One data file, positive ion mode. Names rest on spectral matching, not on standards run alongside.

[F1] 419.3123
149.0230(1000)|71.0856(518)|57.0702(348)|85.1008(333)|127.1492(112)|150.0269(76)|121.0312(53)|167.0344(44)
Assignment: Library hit: Diisononyl phthalate; C26H42O4; [M+H]+; CC(C)CCCCCCOC(=O)c1ccccc1C(=O)OCCCCCCC(C)C. The isomer Maxacalcitol (C=C1C(=CC=C2CCCC3(C)C2CCC3C(C)OCCC(C)(C)O)CC(O)CC1O) fits about as well. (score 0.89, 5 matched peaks). Eluted at 27.1 min.
Peaks:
  m/z 149.0230 C8H5O3+
  m/z 85.1008 C6H13+
  m/z 71.0856 C5H11+
  m/z 57.0702 C4H9+

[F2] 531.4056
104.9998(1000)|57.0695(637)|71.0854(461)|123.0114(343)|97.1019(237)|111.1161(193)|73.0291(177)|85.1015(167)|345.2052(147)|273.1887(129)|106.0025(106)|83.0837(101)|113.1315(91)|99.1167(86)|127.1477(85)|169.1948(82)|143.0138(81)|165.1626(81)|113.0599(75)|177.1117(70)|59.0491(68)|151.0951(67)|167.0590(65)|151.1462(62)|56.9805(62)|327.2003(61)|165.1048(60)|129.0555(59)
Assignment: Likely formula C30H58O5S ([M+H]+, ion C30H59O5S+). Likely class: Carboxylic acids and derivatives. Eluted at 26.0 min.
Peaks:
  m/z 273.1887 C15H29O2S+
  m/z 169.1948 C12H25+
  m/z 165.1626 C12H21+
  m/z 151.0951 C6H15O4+
  m/z 129.0555 C6H9O3+
  m/z 127.1477 C9H19+
  m/z 123.0114 C3H7O3S+
  m/z 113.1315 C8H17+
  m/z 113.0599 C6H9O2+
  m/z 111.1161 C8H15+
  m/z 104.9998 C3H5O2S+
  m/z 99.1167 C7H15+
  m/z 97.1019 C7H13+
  m/z 85.1015 C6H13+
  m/z 73.0291 C3H5O2+
  m/z 71.0854 C5H11+
  m/z 59.0491 C3H7O+
  m/z 57.0695 C4H9+
  m/z 56.9805 C2HS+
Structure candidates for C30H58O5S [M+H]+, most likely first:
  CCCCCCCCCCCCOC(=O)CCSCCC(=O)OCCCCCCC(O)CCCCC (0.08)
  Didodecyl 3,3'-sulphinylbispropionate, CCCCCCCCCCCCOC(=O)CC[S+]([O-])CCC(=O)OCCCCCCCCCCCC (0.06)
  other (0.86)

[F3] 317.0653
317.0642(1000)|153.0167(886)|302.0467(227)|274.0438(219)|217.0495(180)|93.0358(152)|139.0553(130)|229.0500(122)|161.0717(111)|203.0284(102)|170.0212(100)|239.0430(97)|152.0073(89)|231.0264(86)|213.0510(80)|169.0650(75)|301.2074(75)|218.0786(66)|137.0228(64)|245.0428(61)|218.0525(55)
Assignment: Ion formula C16H13O7+; adduct and structure open. Eluted at 8.7 min.
Peaks:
  m/z 317.0642 precursor
  m/z 245.0428 C13H9O5+ (loss of C3H4O2)
  m/z 229.0500 C13H9O4+ (loss of C3H4O3)
  m/z 217.0495 C12H9O4+ (loss of C4H4O3)
  m/z 170.0212 C7H6O5+•
  m/z 169.0650 C12H9O+ (loss of C4H4O6)
  m/z 153.0167 C7H5O4+ (loss of C9H8O3)
  m/z 137.0228 C7H5O3+ (loss of C9H8O4)

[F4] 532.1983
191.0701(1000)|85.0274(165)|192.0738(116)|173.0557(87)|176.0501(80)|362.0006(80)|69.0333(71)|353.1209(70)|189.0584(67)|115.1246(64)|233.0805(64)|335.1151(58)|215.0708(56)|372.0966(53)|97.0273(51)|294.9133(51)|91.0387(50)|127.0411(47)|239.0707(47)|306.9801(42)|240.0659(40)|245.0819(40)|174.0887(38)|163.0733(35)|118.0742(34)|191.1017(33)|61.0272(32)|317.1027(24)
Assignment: Likely formula C23H30O13 ([M+NH4]+, ion C23H34NO13+). Likely class: Organooxygen compounds. Eluted at 4.3 min.
Peaks:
  m/z 362.0006 C11H8NO13+ (loss of C12H26)
  m/z 353.1209 C17H21O8+ (loss of C6H13NO5)
  m/z 245.0819 C14H13O4+
  m/z 240.0659 C14H10NO3+
  m/z 239.0707 C15H11O3+
  m/z 233.0805 C13H13O4+
  m/z 215.0708 C13H11O3+
  m/z 191.0701 C11H11O3+
  m/z 97.0273 C5H5O2+
  m/z 91.0387 C3H7O3+
  m/z 85.0274 C4H5O2+
  m/z 69.0333 C4H5O+

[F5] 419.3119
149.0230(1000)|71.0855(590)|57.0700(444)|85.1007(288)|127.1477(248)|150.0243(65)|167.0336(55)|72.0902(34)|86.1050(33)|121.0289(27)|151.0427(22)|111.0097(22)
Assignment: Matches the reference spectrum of Diisononyl phthalate. Formula C26H42O4, ion [M+H]+, structure CC(C)CCCCCCOC(=O)c1ccccc1C(=O)OCCCCCCC(C)C. Regioisomers cannot be ruled out by MS2. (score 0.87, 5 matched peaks). Eluted at 26.6 min.
Peaks:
  m/z 149.0230 C8H5O3+
  m/z 121.0289 C7H5O2+
  m/z 85.1007 C6H13+
  m/z 71.0855 C5H11+
  m/z 57.0700 C4H9+

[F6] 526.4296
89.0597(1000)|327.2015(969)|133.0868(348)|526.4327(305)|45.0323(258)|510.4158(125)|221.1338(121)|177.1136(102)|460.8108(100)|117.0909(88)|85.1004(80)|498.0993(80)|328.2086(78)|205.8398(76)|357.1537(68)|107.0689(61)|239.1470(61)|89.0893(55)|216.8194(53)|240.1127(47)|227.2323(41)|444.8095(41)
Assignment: Likely formula C27H56O8 ([M+NH4]+, ion C27H60NO8+). Eluted at 22.9 min.
Peaks:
  m/z 526.4327 precursor
  m/z 327.2015 C14H31O8+ (loss of C13H29N)
  m/z 239.1470 C10H23O6+
  m/z 117.0909 C6H13O2+
  m/z 107.0689 C4H11O3+
  m/z 85.1004 C6H13+
  m/z 45.0323 C2H5O+
Structure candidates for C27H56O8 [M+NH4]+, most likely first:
  CCCCCCCCCCCC(C)OCCOCCOCCOCCOCCOCCOCCO (in silico) (0.07)
  CCCCCCCCCCCCCOCCOCCOCCOCCOCCOCCOCCO (0.07)
  other (0.86)

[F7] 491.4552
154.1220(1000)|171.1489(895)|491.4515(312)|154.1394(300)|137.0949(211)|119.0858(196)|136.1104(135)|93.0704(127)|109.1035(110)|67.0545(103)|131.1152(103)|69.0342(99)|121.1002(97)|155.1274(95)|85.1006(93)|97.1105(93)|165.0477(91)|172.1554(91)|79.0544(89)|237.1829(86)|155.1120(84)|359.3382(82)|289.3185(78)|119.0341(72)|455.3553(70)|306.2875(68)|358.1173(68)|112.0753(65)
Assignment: Best formula C31H58N2O2 as [M+H]+; not identified further. Eluted at 26.9 min.
Peaks:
  m/z 491.4515 precursor
  m/z 237.1829 C15H25O2+
  m/z 171.1489 C9H19N2O+
  m/z 154.1220 C9H16NO+
  m/z 137.0949 C9H13O+
  m/z 121.1002 C9H13+
  m/z 119.0858 C9H11+
  m/z 112.0753 C6H10NO+
  m/z 93.0704 C7H9+
  m/z 85.1006 C6H13+
  m/z 79.0544 C6H7+
  m/z 69.0342 C4H5O+
  m/z 67.0545 C5H7+

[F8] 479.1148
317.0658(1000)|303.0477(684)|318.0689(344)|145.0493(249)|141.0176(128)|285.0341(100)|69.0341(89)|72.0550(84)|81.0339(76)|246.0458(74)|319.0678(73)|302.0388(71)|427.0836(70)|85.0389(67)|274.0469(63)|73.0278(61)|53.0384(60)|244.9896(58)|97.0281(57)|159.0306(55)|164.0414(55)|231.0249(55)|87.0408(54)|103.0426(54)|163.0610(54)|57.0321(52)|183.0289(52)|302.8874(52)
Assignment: Ion formula C22H23O12+; adduct and structure open. Likely class: Flavonoids. Eluted at 7.8 min.
Peaks:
  m/z 427.0836 C18H19O12+ (loss of C4H4)
  m/z 317.0658 C16H13O7+ (loss of C6H10O5)
  m/z 303.0477 C15H11O7+ (loss of C7H12O5)
  m/z 183.0289 C8H7O5+
  m/z 145.0493 C6H9O4+
  m/z 141.0176 C6H5O4+
  m/z 97.0281 C5H5O2+
  m/z 81.0339 C5H5O+
  m/z 73.0278 C3H5O2+
  m/z 69.0341 C4H5O+
  m/z 57.0321 C3H5O+
  m/z 53.0384 C4H5+

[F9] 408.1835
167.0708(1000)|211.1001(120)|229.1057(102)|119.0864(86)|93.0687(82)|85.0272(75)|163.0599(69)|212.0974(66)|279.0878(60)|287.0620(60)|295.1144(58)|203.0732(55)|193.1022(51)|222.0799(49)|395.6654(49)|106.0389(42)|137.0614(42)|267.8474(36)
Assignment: Likely formula C17H26O10 ([M+NH4]+, ion C17H30NO10+). Eluted at 4.2 min.
Peaks:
  m/z 279.0878 C14H15O6+ (loss of C3H15NO4)
  m/z 229.1057 C11H17O5+ (loss of C6H13NO5)
  m/z 211.1001 C14H13NO+•
  m/z 193.1022 C15H13+
  m/z 167.0708 C9H11O3+
  m/z 163.0599 C6H11O5+
  m/z 119.0864 C9H11+
  m/z 93.0687 C7H9+
  m/z 85.0272 C4H5O2+
Structure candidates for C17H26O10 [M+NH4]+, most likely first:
  COc1cc(CC(O)CO)cc(OC)c1OC1OC(CO)C(O)C(O)C1O (0.52)
  Todatriol glucoside, COc1cc(CC(O)COC2OC(CO)C(O)C(O)C2O)cc(O)c1OC (0.10)
  COc1cc(CC(O)COC2OC(CO)C(O)C(O)C2O)cc(OC)c1O (0.06)
  other (0.32)

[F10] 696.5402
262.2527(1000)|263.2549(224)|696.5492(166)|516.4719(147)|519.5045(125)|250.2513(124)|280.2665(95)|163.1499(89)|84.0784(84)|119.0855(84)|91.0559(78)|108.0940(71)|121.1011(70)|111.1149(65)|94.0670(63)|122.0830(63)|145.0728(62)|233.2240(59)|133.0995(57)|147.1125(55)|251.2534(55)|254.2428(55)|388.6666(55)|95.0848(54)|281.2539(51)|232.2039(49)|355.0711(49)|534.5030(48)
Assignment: Ion formula C40H74NO8+; adduct and structure open. Likely class: Sphingolipids. Eluted at 25.8 min.
Peaks:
  m/z 534.5030 C38H64N+ (loss of C2H10O8)
  m/z 262.2527 C18H32N+
  m/z 250.2513 C17H32N+
  m/z 232.2039 C16H26N+
  m/z 121.1011 C9H13+
  m/z 119.0855 C9H11+
  m/z 95.0848 C7H11+

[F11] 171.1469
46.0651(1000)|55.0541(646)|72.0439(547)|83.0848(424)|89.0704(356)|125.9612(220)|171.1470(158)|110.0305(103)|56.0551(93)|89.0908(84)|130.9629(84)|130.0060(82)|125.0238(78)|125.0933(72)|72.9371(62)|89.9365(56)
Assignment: Likely formula C9H18N2O ([M+H]+, ion C9H19N2O+). Eluted at 8.7 min.
Peaks:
  m/z 171.1470 precursor
  m/z 89.0704 C3H9N2O+ (loss of C6H10)
  m/z 83.0848 C6H11+ (loss of C3H8N2O)
  m/z 72.0439 C3H6NO+ (loss of C6H13N)
  m/z 55.0541 C4H7+ (loss of C5H12N2O)
  m/z 46.0651 C2H8N+ (loss of C7H11NO)
Structure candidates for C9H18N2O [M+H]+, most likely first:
  3-Cyclohexyl-1,1-dimethylurea, CN(C)C(=O)NC1CCCCC1 (0.37)
  other (0.63)

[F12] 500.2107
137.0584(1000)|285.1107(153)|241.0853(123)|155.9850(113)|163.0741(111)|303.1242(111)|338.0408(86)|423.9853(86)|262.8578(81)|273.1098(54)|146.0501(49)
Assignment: Likely formula C23H30O11 ([M+NH4]+, ion C23H34NO11+). Eluted at 3.7 min.
Peaks:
  m/z 273.1098 C16H17O4+
  m/z 241.0853 C15H13O3+
  m/z 163.0741 C10H11O2+
  m/z 137.0584 C8H9O2+
Structure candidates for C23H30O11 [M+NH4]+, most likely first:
  Hovetrichoside A, COc1cc(C(CO)C(OC2OC(CO)C(O)C(O)C2O)c2ccc(O)c(OC)c2)ccc1O (0.12)
  COc1cc(C(CO)C(O)c2ccc(OC3OC(CO)C(O)C(O)C3O)c(OC)c2)ccc1O (0.11)
  other (0.77)

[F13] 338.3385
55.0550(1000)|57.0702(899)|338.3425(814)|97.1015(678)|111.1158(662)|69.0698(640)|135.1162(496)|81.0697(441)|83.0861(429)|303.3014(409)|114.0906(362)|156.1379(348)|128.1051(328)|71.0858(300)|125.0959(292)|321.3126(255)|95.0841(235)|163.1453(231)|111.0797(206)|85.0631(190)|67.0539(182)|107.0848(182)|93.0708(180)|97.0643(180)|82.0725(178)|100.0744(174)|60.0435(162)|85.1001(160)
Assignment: Level 3: C22H43NO | [M+H]+ | FA 22:1 amide or isomer. Eluted at 23.8 min.
Peaks:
  m/z 338.3425 precursor
  m/z 321.3126 C22H41O+ (loss of NH3)
  m/z 156.1379 C9H18NO+ (loss of C13H26)
  m/z 135.1162 C10H15+
  m/z 125.0959 C8H13O+
  m/z 114.0906 C6H12NO+
  m/z 111.1158 C8H15+
  m/z 111.0797 C7H11O+
  m/z 107.0848 C8H11+
  m/z 100.0744 C5H10NO+
  m/z 97.1015 C7H13+
  m/z 97.0643 C6H9O+
  m/z 95.0841 C7H11+
  m/z 93.0708 C7H9+
  m/z 85.1001 C6H13+
  m/z 83.0861 C6H11+
  m/z 81.0697 C6H9+
  m/z 71.0858 C5H11+
  m/z 69.0698 C5H9+
  m/z 67.0539 C5H7+
  m/z 57.0702 C4H9+
  m/z 55.0550 C4H7+

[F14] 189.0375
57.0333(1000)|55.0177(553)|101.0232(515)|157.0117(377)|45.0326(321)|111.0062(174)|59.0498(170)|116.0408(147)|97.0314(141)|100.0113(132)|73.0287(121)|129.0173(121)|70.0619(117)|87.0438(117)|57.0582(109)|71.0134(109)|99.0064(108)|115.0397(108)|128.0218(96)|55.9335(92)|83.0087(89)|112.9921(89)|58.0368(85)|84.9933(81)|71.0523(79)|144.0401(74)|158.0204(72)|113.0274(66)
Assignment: Likely formula C7H8O6 ([M+H]+, ion C7H9O6+). Eluted at 1.3 min.
Peaks:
  m/z 157.0117 C6H5O5+ (loss of CH4O)
  m/z 129.0173 C5H5O4+ (loss of C2H4O2)
  m/z 115.0397 C5H7O3+ (loss of C2H2O3)
  m/z 111.0062 C5H3O3+ (loss of C2H6O3)
  m/z 101.0232 C4H5O3+ (loss of C3H4O3)
  m/z 99.0064 C4H3O3+ (loss of C3H6O3)
  m/z 87.0438 C4H7O2+ (loss of C3H2O4)
  m/z 73.0287 C3H5O2+ (loss of C4H4O4)
  m/z 71.0134 C3H3O2+ (loss of C4H6O4)
  m/z 59.0498 C3H7O+ (loss of C4H2O5)
  m/z 57.0333 C3H5O+ (loss of C4H4O5)
  m/z 55.0177 C3H3O+ (loss of C4H6O5)
  m/z 45.0326 C2H5O+ (loss of C5H4O5)
Structure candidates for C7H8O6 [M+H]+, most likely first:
  5-(1-hydroxy-2-methoxyethyl)oxolane-2,3,4-trione, COCC(O)C1OC(=O)C(=O)C1=O (0.05)
  COC1=C(O)C(=O)OC1C(=O)CO (in silico) (0.04)
  COC(=O)C1OC(=O)C(O)=C1OC (in silico) (0.04)
  other (0.87)

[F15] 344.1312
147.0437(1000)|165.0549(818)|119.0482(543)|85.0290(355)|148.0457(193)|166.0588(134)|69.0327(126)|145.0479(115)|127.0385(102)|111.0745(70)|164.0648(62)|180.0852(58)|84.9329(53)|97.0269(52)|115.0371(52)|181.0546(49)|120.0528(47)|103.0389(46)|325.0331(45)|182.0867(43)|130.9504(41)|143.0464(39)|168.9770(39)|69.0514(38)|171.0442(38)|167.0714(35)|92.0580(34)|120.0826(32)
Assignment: Likely formula C15H18O8 ([M+NH4]+, ion C15H22NO8+). Eluted at 4.8 min.
Peaks:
  m/z 180.0852 C6H14NO5+ (loss of C9H8O3)
  m/z 165.0549 C9H9O3+ (loss of C6H13NO5)
  m/z 147.0437 C9H7O2+ (loss of C6H15NO6)
  m/z 127.0385 C6H7O3+
  m/z 119.0482 C8H7O+
  m/z 103.0389 C4H7O3+
  m/z 85.0290 C4H5O2+
  m/z 69.0327 C4H5O+
Structure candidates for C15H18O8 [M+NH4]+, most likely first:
  O=C(O)C=Cc1ccc(OC2OC(CO)C(O)C(O)C2O)cc1 (0.30)
  Coumaroyl Hexoside, O=C(C=Cc1ccc(O)cc1)OC1OC(CO)C(O)C(O)C1O (0.08)
  O=C(O)C=Cc1ccccc1OC1OC(CO)C(O)C(O)C1O (0.05)
  other (0.57)

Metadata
Sample origin: Nepenthes x ventrata
MS platform: Bruker Daltonics maXis series
Preparation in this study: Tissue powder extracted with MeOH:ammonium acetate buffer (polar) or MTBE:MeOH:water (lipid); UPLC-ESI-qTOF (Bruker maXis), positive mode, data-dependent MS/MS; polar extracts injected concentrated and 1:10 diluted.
Method: diluted 1:10 injection, positive mode
Extract: polar (methanol buffer)
Material: leaf blade
Time: 72 h
Treatment: untreated (no prey)
Data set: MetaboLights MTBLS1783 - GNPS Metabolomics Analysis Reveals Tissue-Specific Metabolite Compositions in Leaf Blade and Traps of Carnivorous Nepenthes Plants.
